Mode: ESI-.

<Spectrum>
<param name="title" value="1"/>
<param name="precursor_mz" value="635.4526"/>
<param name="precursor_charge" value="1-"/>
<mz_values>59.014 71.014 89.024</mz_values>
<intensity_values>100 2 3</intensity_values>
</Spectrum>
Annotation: Ion C37H63O8-; neutral C37H64O8, RDBE 6; structure open. Collision energy 27.5.
Peak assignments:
- m/z 59.014 C2H3O2-

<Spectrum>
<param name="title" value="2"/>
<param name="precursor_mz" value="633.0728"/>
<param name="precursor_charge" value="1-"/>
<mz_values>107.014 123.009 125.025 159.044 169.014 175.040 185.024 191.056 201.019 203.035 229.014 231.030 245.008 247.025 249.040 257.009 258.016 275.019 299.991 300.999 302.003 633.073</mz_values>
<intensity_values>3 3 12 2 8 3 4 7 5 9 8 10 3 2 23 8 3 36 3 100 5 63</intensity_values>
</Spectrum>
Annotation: Likely formula C27H22O18 ([M-H]-, ion C27H21O18-). Likely class: Tannins. (p = 0.99). Collision energy 27.5.
Peak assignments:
- m/z 633.073 C27H21O18- (precursor)
- m/z 275.019 C13H7O7-
- m/z 249.040 C12H9O6-
- m/z 231.030 C12H7O5-
- m/z 203.035 C11H7O4-
- m/z 191.056 C7H11O6-
- m/z 169.014 C7H5O5-
- m/z 125.025 C6H5O3-

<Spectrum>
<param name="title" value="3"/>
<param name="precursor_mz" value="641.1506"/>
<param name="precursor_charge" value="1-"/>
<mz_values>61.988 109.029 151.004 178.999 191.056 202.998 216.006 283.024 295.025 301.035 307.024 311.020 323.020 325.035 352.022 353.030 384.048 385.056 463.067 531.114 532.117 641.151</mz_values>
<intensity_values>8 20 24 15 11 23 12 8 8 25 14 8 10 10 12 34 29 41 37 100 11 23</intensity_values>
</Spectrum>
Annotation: Likely formula C31H30O15 ([M-H]-, ion C31H29O15-). (p = 0.99). Collision energy 27.5.
Peak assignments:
- m/z 641.151 C31H29O15- (precursor)
- m/z 531.114 C25H23O13-
- m/z 463.067 C24H15O10-
- m/z 385.056 C19H13O9-
- m/z 384.048 C19H12O9-•
- m/z 325.035 C17H9O7-
- m/z 301.035 C15H9O7-
- m/z 191.056 C7H11O6-
- m/z 109.029 C6H5O2-

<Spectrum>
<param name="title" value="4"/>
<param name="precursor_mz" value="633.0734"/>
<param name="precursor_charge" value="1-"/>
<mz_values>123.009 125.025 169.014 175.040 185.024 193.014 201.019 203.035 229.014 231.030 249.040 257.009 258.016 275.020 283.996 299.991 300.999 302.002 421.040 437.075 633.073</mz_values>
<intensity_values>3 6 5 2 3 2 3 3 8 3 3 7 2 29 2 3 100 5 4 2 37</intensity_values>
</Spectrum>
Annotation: Likely formula C27H22O18 ([M-H]-, ion C27H21O18-). Likely class: Tannins. (p = 0.99). Collision energy 27.5.
Peak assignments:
- m/z 633.073 C27H21O18- (precursor)
- m/z 275.020 C13H7O7-
- m/z 169.014 C7H5O5-
- m/z 125.025 C6H5O3-

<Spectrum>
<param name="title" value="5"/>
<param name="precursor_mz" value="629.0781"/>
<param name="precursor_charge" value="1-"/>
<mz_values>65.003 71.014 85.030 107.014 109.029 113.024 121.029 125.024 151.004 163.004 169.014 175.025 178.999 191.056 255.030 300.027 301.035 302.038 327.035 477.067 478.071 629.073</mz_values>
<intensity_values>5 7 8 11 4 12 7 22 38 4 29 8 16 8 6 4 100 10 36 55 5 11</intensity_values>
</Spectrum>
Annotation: Composition C28H21O17-; not identified further. Likely class: Flavonoids. (p = 1.00). Collision energy 27.5.
Peak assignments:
- m/z 629.073 C28H21O17- (precursor)
- m/z 477.067 C21H17O13-
- m/z 327.035 C13H11O10-
- m/z 301.035 C15H9O7-
- m/z 175.025 C6H7O6-
- m/z 169.014 C7H5O5-
- m/z 125.024 C6H5O3-
- m/z 121.029 C7H5O2-
- m/z 113.024 C5H5O3-
- m/z 109.029 C6H5O2-
- m/z 85.030 C4H5O2-
- m/z 71.014 C3H3O2-
- m/z 65.003 C4HO-

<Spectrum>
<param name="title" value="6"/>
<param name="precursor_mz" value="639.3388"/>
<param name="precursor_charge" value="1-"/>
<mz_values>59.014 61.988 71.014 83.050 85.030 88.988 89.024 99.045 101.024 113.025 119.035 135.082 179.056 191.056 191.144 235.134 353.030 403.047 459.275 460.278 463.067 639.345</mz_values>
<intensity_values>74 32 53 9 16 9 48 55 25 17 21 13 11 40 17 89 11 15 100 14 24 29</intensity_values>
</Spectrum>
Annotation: Composition C33H51O12-; not identified further. (p = 0.92). Collision energy 27.5.
Peak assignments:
- m/z 639.345 C33H51O12- (precursor)
- m/z 459.275 C27H39O6-
- m/z 235.134 C14H19O3-
- m/z 191.056 C7H11O6-
- m/z 179.056 C6H11O6-
- m/z 135.082 C9H11O-
- m/z 119.035 C4H7O4-
- m/z 113.025 C5H5O3-
- m/z 101.024 C4H5O3-
- m/z 99.045 C5H7O2-
- m/z 89.024 C3H5O3-
- m/z 88.988 C2HO4-
- m/z 85.030 C4H5O2-
- m/z 83.050 C5H7O-
- m/z 71.014 C3H3O2-
- m/z 59.014 C2H3O2-

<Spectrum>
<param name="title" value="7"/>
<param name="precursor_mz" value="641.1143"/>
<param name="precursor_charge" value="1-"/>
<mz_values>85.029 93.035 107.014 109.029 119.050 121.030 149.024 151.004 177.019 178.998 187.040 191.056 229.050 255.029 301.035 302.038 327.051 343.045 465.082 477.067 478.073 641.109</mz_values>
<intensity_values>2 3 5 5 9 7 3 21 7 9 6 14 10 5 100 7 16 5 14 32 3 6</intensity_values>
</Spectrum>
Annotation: Likely formula C30H26O16 ([M-H]-, ion C30H25O16-). (p = 0.99). Collision energy 27.5.
Peak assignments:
- m/z 641.109 C30H25O16- (precursor)
- m/z 477.067 C21H17O13-
- m/z 465.082 C24H17O10-
- m/z 327.051 C17H11O7-
- m/z 301.035 C15H9O7-
- m/z 191.056 C7H11O6-
- m/z 187.040 C11H7O3-
- m/z 177.019 C9H5O4-
- m/z 121.030 C7H5O2-
- m/z 119.050 C8H7O-
- m/z 109.029 C6H5O2-

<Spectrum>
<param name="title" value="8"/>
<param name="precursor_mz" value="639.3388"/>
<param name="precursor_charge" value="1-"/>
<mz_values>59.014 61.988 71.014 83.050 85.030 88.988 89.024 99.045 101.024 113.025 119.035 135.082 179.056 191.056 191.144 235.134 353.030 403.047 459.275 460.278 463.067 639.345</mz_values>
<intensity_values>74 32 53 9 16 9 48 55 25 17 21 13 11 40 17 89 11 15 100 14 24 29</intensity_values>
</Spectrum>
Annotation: Composition C33H51O12-; not identified further. (p = 0.92). Collision energy 27.5.
Peak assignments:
- m/z 639.345 C33H51O12- (precursor)
- m/z 459.275 C27H39O6-
- m/z 235.134 C14H19O3-
- m/z 191.056 C7H11O6-
- m/z 179.056 C6H11O6-
- m/z 135.082 C9H11O-
- m/z 119.035 C4H7O4-
- m/z 113.025 C5H5O3-
- m/z 101.024 C4H5O3-
- m/z 99.045 C5H7O2-
- m/z 89.024 C3H5O3-
- m/z 88.988 C2HO4-
- m/z 85.030 C4H5O2-
- m/z 83.050 C5H7O-
- m/z 71.014 C3H3O2-
- m/z 59.014 C2H3O2-

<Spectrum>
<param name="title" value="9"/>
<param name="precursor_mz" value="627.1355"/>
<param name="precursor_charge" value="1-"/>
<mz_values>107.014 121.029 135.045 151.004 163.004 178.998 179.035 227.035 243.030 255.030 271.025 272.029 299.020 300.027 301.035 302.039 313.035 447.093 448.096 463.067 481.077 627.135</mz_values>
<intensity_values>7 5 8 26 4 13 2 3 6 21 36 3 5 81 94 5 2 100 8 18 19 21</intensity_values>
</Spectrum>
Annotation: Best formula C30H28O15 as [M-H]-; not identified further. Collision energy 27.5.
Peak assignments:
- m/z 627.135 C30H27O15- (precursor)
- m/z 481.077 C24H17O11-
- m/z 463.067 C24H15O10-
- m/z 447.093 C21H19O11-
- m/z 301.035 C15H9O7-
- m/z 300.027 C15H8O7-•
- m/z 243.030 C13H7O5-
- m/z 135.045 C8H7O2-
- m/z 121.029 C7H5O2-

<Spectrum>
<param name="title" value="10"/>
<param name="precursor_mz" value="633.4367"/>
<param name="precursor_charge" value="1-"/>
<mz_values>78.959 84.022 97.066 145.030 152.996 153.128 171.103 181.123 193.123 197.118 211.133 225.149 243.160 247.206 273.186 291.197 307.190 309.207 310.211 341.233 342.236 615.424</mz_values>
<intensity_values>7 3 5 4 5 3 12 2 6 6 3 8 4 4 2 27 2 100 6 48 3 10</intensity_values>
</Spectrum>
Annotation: Composition C37H61O8-; not identified further. (p = 0.96). Collision energy 27.5.
Peak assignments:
- m/z 341.233 C19H33O5-
- m/z 309.207 C18H29O4-
- m/z 291.197 C18H27O3-
- m/z 225.149 C13H21O3-
- m/z 197.118 C11H17O3-
- m/z 171.103 C9H15O3-
- m/z 97.066 C6H9O-

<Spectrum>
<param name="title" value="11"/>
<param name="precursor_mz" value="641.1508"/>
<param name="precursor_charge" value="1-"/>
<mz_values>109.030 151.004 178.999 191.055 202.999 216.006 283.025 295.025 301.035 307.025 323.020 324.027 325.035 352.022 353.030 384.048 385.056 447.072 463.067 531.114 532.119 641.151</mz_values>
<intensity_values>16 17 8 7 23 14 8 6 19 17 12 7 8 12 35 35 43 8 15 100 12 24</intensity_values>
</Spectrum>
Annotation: Likely formula C31H30O15 ([M-H]-, ion C31H29O15-). (p = 0.99). Collision energy 27.5.
Peak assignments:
- m/z 641.151 C31H29O15- (precursor)
- m/z 531.114 C25H23O13-
- m/z 463.067 C24H15O10-
- m/z 447.072 C24H15O9-
- m/z 385.056 C19H13O9-
- m/z 384.048 C19H12O9-•
- m/z 301.035 C15H9O7-
- m/z 109.030 C6H5O2-

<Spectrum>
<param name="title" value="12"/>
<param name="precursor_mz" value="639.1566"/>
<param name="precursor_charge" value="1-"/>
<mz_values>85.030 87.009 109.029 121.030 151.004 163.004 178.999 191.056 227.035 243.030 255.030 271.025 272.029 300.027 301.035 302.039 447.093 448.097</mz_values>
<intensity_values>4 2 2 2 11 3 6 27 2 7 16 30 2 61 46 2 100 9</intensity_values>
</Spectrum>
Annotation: Composition C28H31O17-; not identified further. Likely class: Flavonoids. (p = 0.99). Collision energy 27.5.
Peak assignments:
- m/z 447.093 C21H19O11-
- m/z 301.035 C15H9O7-
- m/z 300.027 C15H8O7-•
- m/z 243.030 C13H7O5-
- m/z 191.056 C7H11O6-
- m/z 85.030 C4H5O2-

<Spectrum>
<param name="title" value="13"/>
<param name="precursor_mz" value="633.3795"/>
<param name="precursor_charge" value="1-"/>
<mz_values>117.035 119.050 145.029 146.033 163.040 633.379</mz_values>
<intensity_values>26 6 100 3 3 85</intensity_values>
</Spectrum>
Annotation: Likely formula C39H54O7 ([M-H]-, ion C39H53O7-). (p = 0.99). Collision energy 27.5.
Structure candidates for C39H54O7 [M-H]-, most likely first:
- 3-O-trans-p-coumaroyltormentic acid, CC1CCC2(C(=O)O)CCC3(C)C(=CCC4C5(C)CC(O)C(OC(=O)C=Cc6ccc(O)cc6)C(C)(C)C5CCC43C)C2C1(C)O, p=18%
- 3-O-Coumaroylarjunolic acid, CC1(C)CCC2(C(=O)O)CCC3(C)C(=CCC4C5(C)CC(O)C(OC(=O)C=Cc6ccc(O)cc6)C(C)(CO)C5CCC43C)C2C1, p=4%
- CC12C=C3CC(=O)C4C(C)(COC(=O)C=Cc5ccc(O)cc5)C(O)CCC4(C)C3CCC1C1(C)CCC(O)C(C)(CO)C1CC2, p=3%
- none of these, p=75%
Peak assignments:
- m/z 633.379 C39H53O7- (precursor)
- m/z 145.029 C9H5O2-
- m/z 119.050 C8H7O-
- m/z 117.035 C8H5O-

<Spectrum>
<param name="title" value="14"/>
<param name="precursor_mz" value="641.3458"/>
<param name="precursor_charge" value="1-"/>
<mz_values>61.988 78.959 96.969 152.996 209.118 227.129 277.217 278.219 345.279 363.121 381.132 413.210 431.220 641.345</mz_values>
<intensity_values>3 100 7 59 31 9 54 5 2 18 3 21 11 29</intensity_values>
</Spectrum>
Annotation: Likely formula C33H55O10P ([M-H]-, ion C33H54O10P-). Likely class: Glycerophospholipids. (p = 0.94). Collision energy 27.5.
Peak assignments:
- m/z 641.345 C33H54O10P- (precursor)
- m/z 431.220 C21H36O7P-
- m/z 413.210 C21H34O6P-
- m/z 363.121 C15H24O8P-
- m/z 277.217 C18H29O2-
- m/z 227.129 C12H19O4-
- m/z 209.118 C12H17O3-
- m/z 152.996 C3H6O5P-
- m/z 96.969 H2O4P-
- m/z 78.959 O3P-

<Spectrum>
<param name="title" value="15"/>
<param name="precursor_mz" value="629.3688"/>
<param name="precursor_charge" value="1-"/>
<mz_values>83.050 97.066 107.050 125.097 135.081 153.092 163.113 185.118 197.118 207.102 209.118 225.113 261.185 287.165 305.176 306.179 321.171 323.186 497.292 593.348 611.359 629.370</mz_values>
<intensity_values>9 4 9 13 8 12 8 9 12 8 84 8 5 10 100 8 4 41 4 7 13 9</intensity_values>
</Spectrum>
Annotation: Composition C36H53O9-; not identified further. (p = 0.92). Collision energy 27.5.
Peak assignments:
- m/z 629.370 C36H53O9- (precursor)
- m/z 611.359 C36H51O8- (H2O lost)
- m/z 593.348 C36H49O7- (2 H2O lost)
- m/z 323.186 C18H27O5-
- m/z 305.176 C18H25O4-
- m/z 225.113 C12H17O4-
- m/z 209.118 C12H17O3-
- m/z 207.102 C12H15O3-
- m/z 197.118 C11H17O3-
- m/z 185.118 C10H17O3-
- m/z 163.113 C11H15O-
- m/z 153.092 C9H13O2-
- m/z 135.081 C9H11O-
- m/z 125.097 C8H13O-
- m/z 107.050 C7H7O-
- m/z 83.050 C5H7O-

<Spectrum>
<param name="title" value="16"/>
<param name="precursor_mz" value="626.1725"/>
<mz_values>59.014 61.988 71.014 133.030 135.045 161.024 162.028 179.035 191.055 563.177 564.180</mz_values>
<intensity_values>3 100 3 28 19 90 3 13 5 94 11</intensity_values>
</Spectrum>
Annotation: Unknown. Collision energy 27.5.

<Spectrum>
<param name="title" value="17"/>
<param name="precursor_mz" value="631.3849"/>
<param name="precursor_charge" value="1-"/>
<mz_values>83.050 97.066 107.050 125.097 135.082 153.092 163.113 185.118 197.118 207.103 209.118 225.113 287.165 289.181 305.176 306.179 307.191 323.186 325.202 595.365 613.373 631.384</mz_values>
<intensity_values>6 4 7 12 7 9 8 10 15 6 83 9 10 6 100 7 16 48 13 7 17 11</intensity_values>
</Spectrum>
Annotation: Likely formula C36H56O9 ([M-H]-, ion C36H55O9-). (p = 0.94). Collision energy 27.5.
Peak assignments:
- m/z 631.384 C36H55O9- (precursor)
- m/z 595.365 C36H51O7- (2 H2O lost)
- m/z 325.202 C18H29O5-
- m/z 323.186 C18H27O5-
- m/z 307.191 C18H27O4-
- m/z 305.176 C18H25O4-
- m/z 289.181 C18H25O3-
- m/z 287.165 C18H23O3-
- m/z 225.113 C12H17O4-
- m/z 209.118 C12H17O3-
- m/z 207.103 C12H15O3-
- m/z 197.118 C11H17O3-
- m/z 185.118 C10H17O3-
- m/z 163.113 C11H15O-
- m/z 153.092 C9H13O2-
- m/z 135.082 C9H11O-
- m/z 125.097 C8H13O-
- m/z 107.050 C7H7O-
- m/z 97.066 C6H9O-
- m/z 83.050 C5H7O-

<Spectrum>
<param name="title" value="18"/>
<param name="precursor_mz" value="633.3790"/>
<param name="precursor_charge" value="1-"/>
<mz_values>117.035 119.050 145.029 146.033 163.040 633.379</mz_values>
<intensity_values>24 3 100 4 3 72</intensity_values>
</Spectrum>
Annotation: Likely formula C39H54O7 ([M-H]-, ion C39H53O7-). (p = 0.99). Collision energy 27.5.
Structure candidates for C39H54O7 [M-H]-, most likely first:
- 3-O-trans-p-coumaroyltormentic acid, CC1CCC2(C(=O)O)CCC3(C)C(=CCC4C5(C)CC(O)C(OC(=O)C=Cc6ccc(O)cc6)C(C)(C)C5CCC43C)C2C1(C)O, p=18%
- 3-O-Coumaroylarjunolic acid, CC1(C)CCC2(C(=O)O)CCC3(C)C(=CCC4C5(C)CC(O)C(OC(=O)C=Cc6ccc(O)cc6)C(C)(CO)C5CCC43C)C2C1, p=4%
- CC12C=C3CC(=O)C4C(C)(COC(=O)C=Cc5ccc(O)cc5)C(O)CCC4(C)C3CCC1C1(C)CCC(O)C(C)(CO)C1CC2, p=3%
- none of these, p=75%
Peak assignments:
- m/z 633.379 C39H53O7- (precursor)
- m/z 145.029 C9H5O2-
- m/z 117.035 C8H5O-

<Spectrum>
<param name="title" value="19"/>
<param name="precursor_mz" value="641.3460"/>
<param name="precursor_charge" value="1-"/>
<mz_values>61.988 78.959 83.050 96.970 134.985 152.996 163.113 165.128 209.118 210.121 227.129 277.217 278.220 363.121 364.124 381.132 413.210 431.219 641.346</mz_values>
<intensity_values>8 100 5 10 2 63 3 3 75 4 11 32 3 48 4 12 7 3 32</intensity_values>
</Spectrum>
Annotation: Composition C33H54O10P-; not identified further. Likely class: Glycerophospholipids. (p = 0.98). Collision energy 27.5.
Peak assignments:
- m/z 641.346 C33H54O10P- (precursor)
- m/z 413.210 C21H34O6P-
- m/z 381.132 C15H26O9P-
- m/z 363.121 C15H24O8P-
- m/z 277.217 C18H29O2-
- m/z 227.129 C12H19O4-
- m/z 209.118 C12H17O3-
- m/z 152.996 C3H6O5P-
- m/z 96.970 H2O4P-
- m/z 83.050 C5H7O-
- m/z 78.959 O3P-

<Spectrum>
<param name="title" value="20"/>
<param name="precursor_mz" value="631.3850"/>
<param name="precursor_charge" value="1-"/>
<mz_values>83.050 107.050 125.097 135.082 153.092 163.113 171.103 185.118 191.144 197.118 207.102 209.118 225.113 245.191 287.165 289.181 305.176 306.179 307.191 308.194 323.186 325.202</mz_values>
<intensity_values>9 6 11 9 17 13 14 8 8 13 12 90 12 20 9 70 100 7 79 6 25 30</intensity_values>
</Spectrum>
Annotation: Composition C36H55O9-; not identified further. (p = 0.96). Collision energy 27.5.
Peak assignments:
- m/z 325.202 C18H29O5-
- m/z 323.186 C18H27O5-
- m/z 307.191 C18H27O4-
- m/z 305.176 C18H25O4-
- m/z 289.181 C18H25O3-
- m/z 287.165 C18H23O3-
- m/z 245.191 C17H25O-
- m/z 225.113 C12H17O4-
- m/z 209.118 C12H17O3-
- m/z 207.102 C12H15O3-
- m/z 197.118 C11H17O3-
- m/z 191.144 C13H19O-
- m/z 185.118 C10H17O3-
- m/z 171.103 C9H15O3-
- m/z 163.113 C11H15O-
- m/z 153.092 C9H13O2-
- m/z 135.082 C9H11O-
- m/z 125.097 C8H13O-
- m/z 107.050 C7H7O-
- m/z 83.050 C5H7O-

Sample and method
Organism listed for the study: Nyssa sinensis
Instrument: Q Exactive
Study: Reference metabolome of Nyssa sinensis, several tissues, redundant spectra removed
